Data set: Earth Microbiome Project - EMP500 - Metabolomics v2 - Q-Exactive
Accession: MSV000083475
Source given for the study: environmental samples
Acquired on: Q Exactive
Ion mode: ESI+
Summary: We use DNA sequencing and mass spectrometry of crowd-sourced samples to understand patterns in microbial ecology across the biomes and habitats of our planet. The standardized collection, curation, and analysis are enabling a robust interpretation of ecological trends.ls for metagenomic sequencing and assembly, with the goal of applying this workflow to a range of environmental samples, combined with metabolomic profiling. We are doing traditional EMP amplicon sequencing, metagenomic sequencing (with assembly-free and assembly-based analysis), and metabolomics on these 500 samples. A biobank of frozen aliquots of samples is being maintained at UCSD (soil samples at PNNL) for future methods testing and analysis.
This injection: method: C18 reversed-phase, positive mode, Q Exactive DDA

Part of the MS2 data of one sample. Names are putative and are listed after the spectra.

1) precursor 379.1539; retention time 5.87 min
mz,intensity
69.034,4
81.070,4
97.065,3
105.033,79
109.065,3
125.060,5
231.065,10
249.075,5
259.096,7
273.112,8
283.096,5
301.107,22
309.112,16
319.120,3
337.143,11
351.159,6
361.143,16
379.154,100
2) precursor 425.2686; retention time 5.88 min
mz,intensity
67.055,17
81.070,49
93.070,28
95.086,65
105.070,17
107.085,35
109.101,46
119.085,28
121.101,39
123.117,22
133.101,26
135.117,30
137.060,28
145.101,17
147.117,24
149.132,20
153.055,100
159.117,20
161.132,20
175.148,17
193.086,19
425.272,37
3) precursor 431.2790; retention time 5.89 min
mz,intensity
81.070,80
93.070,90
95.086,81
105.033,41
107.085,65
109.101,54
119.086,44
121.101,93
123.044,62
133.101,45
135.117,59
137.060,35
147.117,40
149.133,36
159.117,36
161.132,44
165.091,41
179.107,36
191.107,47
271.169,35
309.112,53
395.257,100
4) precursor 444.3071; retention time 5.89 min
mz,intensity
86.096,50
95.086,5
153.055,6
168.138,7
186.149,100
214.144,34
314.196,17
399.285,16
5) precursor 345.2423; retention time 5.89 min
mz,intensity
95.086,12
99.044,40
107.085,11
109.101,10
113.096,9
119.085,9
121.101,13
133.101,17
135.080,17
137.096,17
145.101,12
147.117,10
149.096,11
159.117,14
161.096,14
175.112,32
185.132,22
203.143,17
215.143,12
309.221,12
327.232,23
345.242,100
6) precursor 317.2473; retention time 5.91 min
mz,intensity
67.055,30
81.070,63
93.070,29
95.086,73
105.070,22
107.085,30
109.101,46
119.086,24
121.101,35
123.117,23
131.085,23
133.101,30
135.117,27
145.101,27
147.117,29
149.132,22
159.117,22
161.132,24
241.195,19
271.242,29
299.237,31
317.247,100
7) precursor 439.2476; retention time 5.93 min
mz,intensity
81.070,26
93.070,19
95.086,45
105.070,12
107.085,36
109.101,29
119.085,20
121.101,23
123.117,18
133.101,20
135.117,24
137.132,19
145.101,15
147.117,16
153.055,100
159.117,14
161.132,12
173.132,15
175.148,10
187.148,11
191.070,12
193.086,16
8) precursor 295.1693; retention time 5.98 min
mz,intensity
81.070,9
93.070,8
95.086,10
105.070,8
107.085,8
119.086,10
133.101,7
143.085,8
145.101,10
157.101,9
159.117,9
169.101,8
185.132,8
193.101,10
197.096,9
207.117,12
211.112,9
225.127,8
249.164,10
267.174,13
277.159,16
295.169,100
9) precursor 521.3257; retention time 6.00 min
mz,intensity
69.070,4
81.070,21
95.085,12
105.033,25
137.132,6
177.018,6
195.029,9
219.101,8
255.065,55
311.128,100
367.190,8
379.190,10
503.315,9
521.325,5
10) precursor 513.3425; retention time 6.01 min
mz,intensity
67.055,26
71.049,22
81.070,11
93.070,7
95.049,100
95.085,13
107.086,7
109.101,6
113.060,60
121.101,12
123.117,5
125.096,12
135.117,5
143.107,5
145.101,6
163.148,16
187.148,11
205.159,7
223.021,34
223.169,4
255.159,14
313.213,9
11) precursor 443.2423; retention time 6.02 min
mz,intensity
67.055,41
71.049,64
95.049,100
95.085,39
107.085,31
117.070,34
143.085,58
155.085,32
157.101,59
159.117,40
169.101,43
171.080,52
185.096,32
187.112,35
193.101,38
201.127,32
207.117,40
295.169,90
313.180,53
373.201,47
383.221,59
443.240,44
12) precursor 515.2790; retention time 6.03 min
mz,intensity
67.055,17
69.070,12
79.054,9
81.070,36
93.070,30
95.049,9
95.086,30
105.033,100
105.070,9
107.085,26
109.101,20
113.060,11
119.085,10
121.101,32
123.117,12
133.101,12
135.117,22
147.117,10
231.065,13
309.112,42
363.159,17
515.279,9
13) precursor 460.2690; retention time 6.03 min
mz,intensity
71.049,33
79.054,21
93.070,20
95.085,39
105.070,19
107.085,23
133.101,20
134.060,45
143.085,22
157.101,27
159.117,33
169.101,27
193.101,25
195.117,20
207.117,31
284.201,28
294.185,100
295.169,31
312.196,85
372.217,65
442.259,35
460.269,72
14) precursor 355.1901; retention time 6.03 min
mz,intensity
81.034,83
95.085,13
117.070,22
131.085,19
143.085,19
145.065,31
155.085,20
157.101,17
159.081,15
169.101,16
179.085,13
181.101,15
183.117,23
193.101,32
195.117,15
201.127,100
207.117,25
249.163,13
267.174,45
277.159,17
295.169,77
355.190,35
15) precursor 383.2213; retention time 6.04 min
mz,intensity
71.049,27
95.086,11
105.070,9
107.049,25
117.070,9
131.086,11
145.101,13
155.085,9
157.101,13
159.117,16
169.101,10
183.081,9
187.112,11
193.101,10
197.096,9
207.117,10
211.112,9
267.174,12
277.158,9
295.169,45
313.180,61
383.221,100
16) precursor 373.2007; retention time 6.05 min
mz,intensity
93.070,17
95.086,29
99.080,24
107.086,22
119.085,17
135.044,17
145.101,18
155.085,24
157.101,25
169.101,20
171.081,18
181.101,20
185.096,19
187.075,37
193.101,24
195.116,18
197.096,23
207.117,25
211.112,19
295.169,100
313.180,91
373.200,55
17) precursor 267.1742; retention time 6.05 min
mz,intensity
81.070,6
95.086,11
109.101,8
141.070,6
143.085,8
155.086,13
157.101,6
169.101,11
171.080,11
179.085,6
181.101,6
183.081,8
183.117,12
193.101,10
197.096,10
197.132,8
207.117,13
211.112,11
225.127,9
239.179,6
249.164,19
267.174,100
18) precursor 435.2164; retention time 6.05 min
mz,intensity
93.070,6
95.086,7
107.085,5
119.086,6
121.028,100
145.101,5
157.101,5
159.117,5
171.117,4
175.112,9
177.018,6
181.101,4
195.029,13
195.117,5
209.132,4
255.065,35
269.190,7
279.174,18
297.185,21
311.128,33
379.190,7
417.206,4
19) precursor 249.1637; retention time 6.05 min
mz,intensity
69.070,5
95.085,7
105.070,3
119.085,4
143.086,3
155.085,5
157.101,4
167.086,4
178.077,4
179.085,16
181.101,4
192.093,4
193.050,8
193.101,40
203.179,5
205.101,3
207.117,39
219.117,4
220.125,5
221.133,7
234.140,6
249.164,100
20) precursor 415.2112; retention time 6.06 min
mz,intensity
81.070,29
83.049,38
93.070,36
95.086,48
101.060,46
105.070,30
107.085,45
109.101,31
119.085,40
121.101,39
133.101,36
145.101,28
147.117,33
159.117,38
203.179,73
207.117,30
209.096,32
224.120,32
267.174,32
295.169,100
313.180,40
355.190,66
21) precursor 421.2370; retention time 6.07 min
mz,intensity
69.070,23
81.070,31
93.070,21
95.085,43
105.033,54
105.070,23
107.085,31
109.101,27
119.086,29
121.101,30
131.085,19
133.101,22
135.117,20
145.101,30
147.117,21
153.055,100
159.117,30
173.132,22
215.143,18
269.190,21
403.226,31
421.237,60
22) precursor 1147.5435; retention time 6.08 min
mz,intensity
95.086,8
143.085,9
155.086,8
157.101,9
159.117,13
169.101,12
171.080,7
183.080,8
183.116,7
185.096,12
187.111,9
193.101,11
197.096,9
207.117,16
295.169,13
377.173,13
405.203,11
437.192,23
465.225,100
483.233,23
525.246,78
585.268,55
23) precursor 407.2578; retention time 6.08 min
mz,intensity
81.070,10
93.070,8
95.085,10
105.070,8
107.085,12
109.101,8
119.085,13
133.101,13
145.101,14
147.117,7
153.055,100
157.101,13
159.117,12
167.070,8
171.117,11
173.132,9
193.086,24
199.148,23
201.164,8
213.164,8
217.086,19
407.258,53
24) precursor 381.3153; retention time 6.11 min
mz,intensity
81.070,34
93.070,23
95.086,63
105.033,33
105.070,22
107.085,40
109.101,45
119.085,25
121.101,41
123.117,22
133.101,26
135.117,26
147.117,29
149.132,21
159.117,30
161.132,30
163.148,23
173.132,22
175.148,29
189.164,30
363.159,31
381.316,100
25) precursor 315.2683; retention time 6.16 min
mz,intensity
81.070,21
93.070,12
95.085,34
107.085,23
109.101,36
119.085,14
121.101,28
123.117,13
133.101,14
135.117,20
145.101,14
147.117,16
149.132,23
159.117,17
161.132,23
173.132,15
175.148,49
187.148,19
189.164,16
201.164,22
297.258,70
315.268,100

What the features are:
1 (379.1539): Composition C23H23O5+; not identified further.
Fragment ions: 69.034 C4H5O+ | 81.070 C6H9+ | 97.065 C6H9O+ | 105.033 C7H5O+ | 109.065 C7H9O+ | 125.060 C7H9O2+ | 231.065 C13H11O4+ | 249.075 C13H13O5+ | 259.096 C15H15O4+ | 273.112 C16H17O4+ | 283.096 C17H15O4+ | 301.107 C17H17O5+ | 309.112 C19H17O4+ | 337.143 C21H21O4+ | 351.159 C22H23O4+ | 361.143 C23H21O4+ | 379.154 C23H23O5+ (precursor)
2 (425.2686): Composition C27H37O4+; not identified further. Class: Prenol lipids.
Fragment ions: 67.055 C5H7+ | 81.070 C6H9+ | 93.070 C7H9+ | 95.086 C7H11+ | 105.070 C8H9+ | 107.085 C8H11+ | 109.101 C8H13+ | 119.085 C9H11+ | 123.117 C9H15+ | 137.060 C8H9O2+ | 147.117 C11H15+ | 149.132 C11H17+ | 153.055 C8H9O3+ | 161.132 C12H17+ | 175.148 C13H19+ | 193.086 C11H13O3+ | 425.272 C27H37O4+ (precursor)
3 (431.2790): Composition C26H39O5+; not identified further. Estimated probability 0.99.
Fragment ions: 81.070 C6H9+ | 93.070 C7H9+ | 95.086 C7H11+ | 105.033 C7H5O+ | 107.085 C8H11+ | 109.101 C8H13+ | 119.086 C9H11+ | 123.044 C7H7O2+ | 137.060 C8H9O2+ | 147.117 C11H15+ | 149.133 C11H17+ | 161.132 C12H17+ | 165.091 C10H13O2+ | 179.107 C11H15O2+ | 191.107 C12H15O2+ | 271.169 C18H23O2+ | 395.257 C26H35O3+
4 (444.3071): Ion C22H42N3O6+, likely [M+NH4]+ of C22H38N2O6; structure open. Class: Peptidomimetics. Estimated probability 0.98.
Chance of each structure for C22H38N2O6 [M+NH4]+: Angolide, CCC(C)C1N=C(O)C(C(C)C)OC(=O)C(C(C)CC)N=C(O)C(C(C)C)OC1=O (34%) | CC(C)C1OC(=O)C(C(C)C)N(C)C(=O)C(C(C)C)OC(=O)C(C(C)C)N(C)C1=O (12%) | other (54%)
Fragment ions: 86.096 C5H12N+ | 95.086 C7H11+ | 153.055 C8H9O3+ | 168.138 C10H18NO+ | 186.149 C10H20NO2+ | 214.144 C11H20NO3+ | 314.196 C16H28NO5+ | 399.285 C21H39N2O5+
5 (345.2423): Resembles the [M+H-H2O]+ spectrum of FA 20:5;O (m/z 301.2162); the precursor differs by +C2H4O. That gives C22H33O3+. The formula is firmer than the structure.
Fragment ions: 95.086 C7H11+ | 107.085 C8H11+ | 109.101 C8H13+ | 113.096 C7H13O+ | 119.085 C9H11+ | 135.080 C9H11O+ | 137.096 C9H13O+ | 147.117 C11H15+ | 149.096 C10H13O+ | 161.096 C11H13O+ | 175.112 C12H15O+ | 185.132 C14H17+ | 203.143 C14H19O+ | 215.143 C15H19O+ | 309.221 C22H29O+ | 327.232 C22H31O2+ | 345.242 C22H33O3+ (precursor)
6 (317.2473): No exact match. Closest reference: FA 20:3 ([M+H-H2O]+ 289.2526), shifted by +27.9949 (+CO). Ion formula C21H33O2+. The link is tentative.
Fragment ions: 67.055 C5H7+ | 81.070 C6H9+ | 93.070 C7H9+ | 95.086 C7H11+ | 105.070 C8H9+ | 107.085 C8H11+ | 109.101 C8H13+ | 119.086 C9H11+ | 123.117 C9H15+ | 131.085 C10H11+ | 147.117 C11H15+ | 149.132 C11H17+ | 161.132 C12H17+ | 271.242 C20H31+ | 299.237 C21H31O+ | 317.247 C21H33O2+ (precursor)
7 (439.2476): Composition C27H35O5+; not identified further.
Fragment ions: 81.070 C6H9+ | 93.070 C7H9+ | 95.086 C7H11+ | 105.070 C8H9+ | 107.085 C8H11+ | 109.101 C8H13+ | 119.085 C9H11+ | 123.117 C9H15+ | 137.132 C10H17+ | 147.117 C11H15+ | 153.055 C8H9O3+ | 161.132 C12H17+ | 173.132 C13H17+ | 175.148 C13H19+ | 187.148 C14H19+ | 191.070 C11H11O3+ | 193.086 C11H13O3+
8 (295.1693): Composition C20H23O2+; not identified further. Class: Prenol lipids.
Fragment ions: 81.070 C6H9+ | 93.070 C7H9+ | 95.086 C7H11+ | 105.070 C8H9+ | 107.085 C8H11+ | 119.086 C9H11+ | 143.085 C11H11+ | 157.101 C12H13+ | 169.101 C13H13+ | 185.132 C14H17+ | 193.101 C15H13+ | 197.096 C14H13O+ | 207.117 C16H15+ | 211.112 C15H15O+ | 225.127 C16H17O+ | 249.164 C19H21+ | 267.174 C19H23O+ | 277.159 C20H21O+ | 295.169 C20H23O2+ (precursor)
9 (521.3257): Best ion formula, uncertain: C33H45O5+. Estimated probability 0.59.
Fragment ions: 69.070 C5H9+ | 81.070 C6H9+ | 95.085 C7H11+ | 105.033 C7H5O+ | 137.132 C10H17+ | 177.018 C9H5O4+ | 195.029 C9H7O5+ | 219.101 C13H15O3+ | 255.065 C15H11O4+ | 311.128 C19H19O4+ | 367.190 C23H27O4+ | 379.190 C24H27O4+ | 503.315 C33H43O4+ | 521.325 C33H45O5+ (precursor)
10 (513.3425): Composition C28H49O8+; not identified further.
Fragment ions: 67.055 C5H7+ | 71.049 C4H7O+ | 81.070 C6H9+ | 93.070 C7H9+ | 95.049 C6H7O+ | 95.085 C7H11+ | 107.086 C8H11+ | 109.101 C8H13+ | 113.060 C6H9O2+ | 123.117 C9H15+ | 125.096 C8H13O+ | 143.107 C8H15O2+ | 163.148 C12H19+ | 187.148 C14H19+ | 205.159 C14H21O+ | 223.169 C14H23O2+ | 255.159 C14H23O4+
11 (443.2423): Composition C26H35O6+; not identified further. Class: Prenol lipids. Estimated probability 1.00.
Fragment ions: 67.055 C5H7+ | 71.049 C4H7O+ | 95.049 C6H7O+ | 95.085 C7H11+ | 107.085 C8H11+ | 117.070 C9H9+ | 143.085 C11H11+ | 155.085 C12H11+ | 157.101 C12H13+ | 169.101 C13H13+ | 171.080 C12H11O+ | 185.096 C13H13O+ | 187.112 C13H15O+ | 193.101 C15H13+ | 201.127 C14H17O+ | 207.117 C16H15+ | 295.169 C20H23O2+ | 313.180 C20H25O3+ | 373.201 C22H29O5+ | 383.221 C24H31O4+ | 443.240 C26H35O6+ (precursor)
12 (515.2790): Composition C33H39O5+; not identified further.
Fragment ions: 67.055 C5H7+ | 69.070 C5H9+ | 79.054 C6H7+ | 81.070 C6H9+ | 93.070 C7H9+ | 95.049 C6H7O+ | 95.086 C7H11+ | 105.033 C7H5O+ | 105.070 C8H9+ | 107.085 C8H11+ | 109.101 C8H13+ | 113.060 C6H9O2+ | 119.085 C9H11+ | 123.117 C9H15+ | 147.117 C11H15+ | 231.065 C13H11O4+ | 309.112 C19H17O4+ | 363.159 C23H23O4+ | 515.279 C33H39O5+ (precursor)
13 (460.2690): Composition C26H38NO6+; not identified further.
Fragment ions: 71.049 C4H7O+ | 79.054 C6H7+ | 93.070 C7H9+ | 95.085 C7H11+ | 105.070 C8H9+ | 107.085 C8H11+ | 134.060 C8H8NO+ | 143.085 C11H11+ | 157.101 C12H13+ | 169.101 C13H13+ | 193.101 C15H13+ | 195.117 C15H15+ | 207.117 C16H15+ | 284.201 C19H26NO+ | 294.185 C20H24NO+ | 295.169 C20H23O2+ | 312.196 C20H26NO2+ | 372.217 C22H30NO4+ | 442.259 C26H36NO5+ | 460.269 C26H38NO6+ (precursor)
14 (355.1901): Composition C22H27O4+; not identified further. Estimated probability 1.00.
Fragment ions: 81.034 C5H5O+ | 95.085 C7H11+ | 117.070 C9H9+ | 131.085 C10H11+ | 143.085 C11H11+ | 145.065 C10H9O+ | 155.085 C12H11+ | 157.101 C12H13+ | 159.081 C11H11O+ | 169.101 C13H13+ | 179.085 C14H11+ | 181.101 C14H13+ | 183.117 C14H15+ | 193.101 C15H13+ | 195.117 C15H15+ | 201.127 C14H17O+ | 207.117 C16H15+ | 249.163 C19H21+ | 267.174 C19H23O+ | 277.159 C20H21O+ | 295.169 C20H23O2+ | 355.190 C22H27O4+ (precursor)
15 (383.2213): Best ion formula, uncertain: C24H31O4+. Estimated probability 0.84.
Fragment ions: 71.049 C4H7O+ | 95.086 C7H11+ | 105.070 C8H9+ | 107.049 C7H7O+ | 117.070 C9H9+ | 131.086 C10H11+ | 155.085 C12H11+ | 157.101 C12H13+ | 169.101 C13H13+ | 183.081 C13H11O+ | 187.112 C13H15O+ | 193.101 C15H13+ | 197.096 C14H13O+ | 207.117 C16H15+ | 211.112 C15H15O+ | 267.174 C19H23O+ | 277.158 C20H21O+ | 295.169 C20H23O2+ | 313.180 C20H25O3+ | 383.221 C24H31O4+ (precursor)
16 (373.2007): Composition C22H29O5+; not identified further. Co-elutes with 11, which gives this ion as a fragment: possibly formed in the source.
Fragment ions: 93.070 C7H9+ | 95.086 C7H11+ | 99.080 C6H11O+ | 107.086 C8H11+ | 119.085 C9H11+ | 135.044 C8H7O2+ | 155.085 C12H11+ | 157.101 C12H13+ | 169.101 C13H13+ | 171.081 C12H11O+ | 181.101 C14H13+ | 185.096 C13H13O+ | 187.075 C12H11O2+ | 193.101 C15H13+ | 195.116 C15H15+ | 197.096 C14H13O+ | 207.117 C16H15+ | 211.112 C15H15O+ | 295.169 C20H23O2+ | 313.180 C20H25O3+ | 373.200 C22H29O5+ (precursor)
17 (267.1742): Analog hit: 7-hydroxy-10-(hydroxymethyl)-4,8,11,15-tetramethylbicyclo[11.2.0]pentadeca-4,8,14-trien-6-one | CC1=CC(=O)C(O)C(C)=CC(CO)C(C)CC2C=C(C)C2CC1 | [M+H-2H2O]+ | delta -16.0313 | -CH4. Ion formula C19H23O+. Treat the relationship as a lead only.
Fragment ions: 81.070 C6H9+ | 95.086 C7H11+ | 109.101 C8H13+ | 141.070 C11H9+ | 143.085 C11H11+ | 155.086 C12H11+ | 157.101 C12H13+ | 169.101 C13H13+ | 171.080 C12H11O+ | 179.085 C14H11+ | 181.101 C14H13+ | 183.081 C13H11O+ | 183.117 C14H15+ | 193.101 C15H13+ | 197.096 C14H13O+ | 197.132 C15H17+ | 207.117 C16H15+ | 211.112 C15H15O+ | 225.127 C16H17O+ | 239.179 C18H23+ | 249.164 C19H21+ | 267.174 C19H23O+ (precursor)
18 (435.2164): Best ion formula, uncertain: C27H31O5+. Estimated probability 0.87.
Fragment ions: 93.070 C7H9+ | 95.086 C7H11+ | 107.085 C8H11+ | 119.086 C9H11+ | 121.028 C7H5O2+ | 157.101 C12H13+ | 171.117 C13H15+ | 175.112 C12H15O+ | 177.018 C9H5O4+ | 181.101 C14H13+ | 195.029 C9H7O5+ | 195.117 C15H15+ | 209.132 C16H17+ | 255.065 C15H11O4+ | 269.190 C19H25O+ | 279.174 C20H23O+ | 297.185 C20H25O2+ | 311.128 C19H19O4+ | 379.190 C24H27O4+ | 417.206 C27H29O4+
19 (249.1637): Composition C19H21+; not identified further.
Fragment ions: 69.070 C5H9+ | 95.085 C7H11+ | 105.070 C8H9+ | 119.085 C9H11+ | 143.086 C11H11+ | 155.085 C12H11+ | 157.101 C12H13+ | 167.086 C13H11+ | 179.085 C14H11+ | 181.101 C14H13+ | 192.093 C15H12+• | 193.101 C15H13+ | 205.101 C16H13+ | 207.117 C16H15+ | 219.117 C17H15+ | 220.125 C17H16+• | 221.133 C17H17+ | 234.140 C18H18+• | 249.164 C19H21+ (precursor)
20 (415.2112): Composition C24H31O6+; not identified further. Estimated probability 0.95.
Fragment ions: 81.070 C6H9+ | 83.049 C5H7O+ | 93.070 C7H9+ | 95.086 C7H11+ | 101.060 C5H9O2+ | 105.070 C8H9+ | 107.085 C8H11+ | 109.101 C8H13+ | 119.085 C9H11+ | 147.117 C11H15+ | 203.179 C15H23+ | 207.117 C16H15+ | 209.096 C15H13O+ | 224.120 C16H16O+• | 267.174 C19H23O+ | 295.169 C20H23O2+ | 313.180 C20H25O3+ | 355.190 C22H27O4+
21 (421.2370): Composition C27H33O4+; not identified further.
Fragment ions: 69.070 C5H9+ | 81.070 C6H9+ | 93.070 C7H9+ | 95.085 C7H11+ | 105.033 C7H5O+ | 105.070 C8H9+ | 107.085 C8H11+ | 109.101 C8H13+ | 119.086 C9H11+ | 131.085 C10H11+ | 147.117 C11H15+ | 153.055 C8H9O3+ | 173.132 C13H17+ | 215.143 C15H19O+ | 269.190 C19H25O+ | 403.226 C27H31O3+ | 421.237 C27H33O4+ (precursor)
22 (1147.5435): Ion C60H84NaO20+, likely [2M+Na]+ of C30H42O10; structure open. This ion alone may not settle the call.
Fragment ions: 95.086 C7H11+ | 143.085 C11H11+ | 155.086 C12H11+ | 157.101 C12H13+ | 169.101 C13H13+ | 171.080 C12H11O+ | 183.080 C13H11O+ | 183.116 C14H15+ | 185.096 C13H13O+ | 187.111 C13H15O+ | 193.101 C15H13+ | 197.096 C14H13O+ | 207.117 C16H15+ | 295.169 C20H23O2+ | 377.173 C22H26NaO4+ | 405.203 C24H30NaO4+ | 465.225 C26H34NaO6+ | 483.233 C35H31O2+
23 (407.2578): Best ion formula, uncertain: C27H35O3+.
Fragment ions: 81.070 C6H9+ | 93.070 C7H9+ | 95.085 C7H11+ | 105.070 C8H9+ | 107.085 C8H11+ | 109.101 C8H13+ | 119.085 C9H11+ | 147.117 C11H15+ | 153.055 C8H9O3+ | 157.101 C12H13+ | 167.070 C9H11O3+ | 171.117 C13H15+ | 173.132 C13H17+ | 193.086 C11H13O3+ | 199.148 C15H19+ | 201.164 C15H21+ | 213.164 C16H21+ | 217.086 C13H13O3+ | 407.258 C27H35O3+ (precursor)
24 (381.3153): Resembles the [M+H-H2O]+ spectrum of 24-oxocholesterol (LMST01010133) (CC(C)C(=O)CCC(C)C1CCC2C3CC=C4CC(O)CCC4(C)C3CCC12C, m/z 383.3308); the precursor differs by -H2. That gives C27H41O+. The scaffold is a hypothesis.
Fragment ions: 81.070 C6H9+ | 93.070 C7H9+ | 95.086 C7H11+ | 105.070 C8H9+ | 107.085 C8H11+ | 109.101 C8H13+ | 119.085 C9H11+ | 123.117 C9H15+ | 147.117 C11H15+ | 149.132 C11H17+ | 161.132 C12H17+ | 163.148 C12H19+ | 173.132 C13H17+ | 175.148 C13H19+ | 189.164 C14H21+ | 381.316 C27H41O+ (precursor)
25 (315.2683): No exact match. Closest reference: Androsterone, CC12CCC3C(CCC4CC(O)CCC43C)C1CCC2=O ([M+H-H2O]+ 273.2213), shifted by +42.0470 (+C3H6). Ion formula C22H35O+. The link is tentative.
Fragment ions: 81.070 C6H9+ | 93.070 C7H9+ | 95.085 C7H11+ | 107.085 C8H11+ | 109.101 C8H13+ | 119.085 C9H11+ | 123.117 C9H15+ | 147.117 C11H15+ | 149.132 C11H17+ | 161.132 C12H17+ | 173.132 C13H17+ | 175.148 C13H19+ | 187.148 C14H19+ | 189.164 C14H21+ | 201.164 C15H21+ | 297.258 C22H33+ | 315.268 C22H35O+ (precursor)
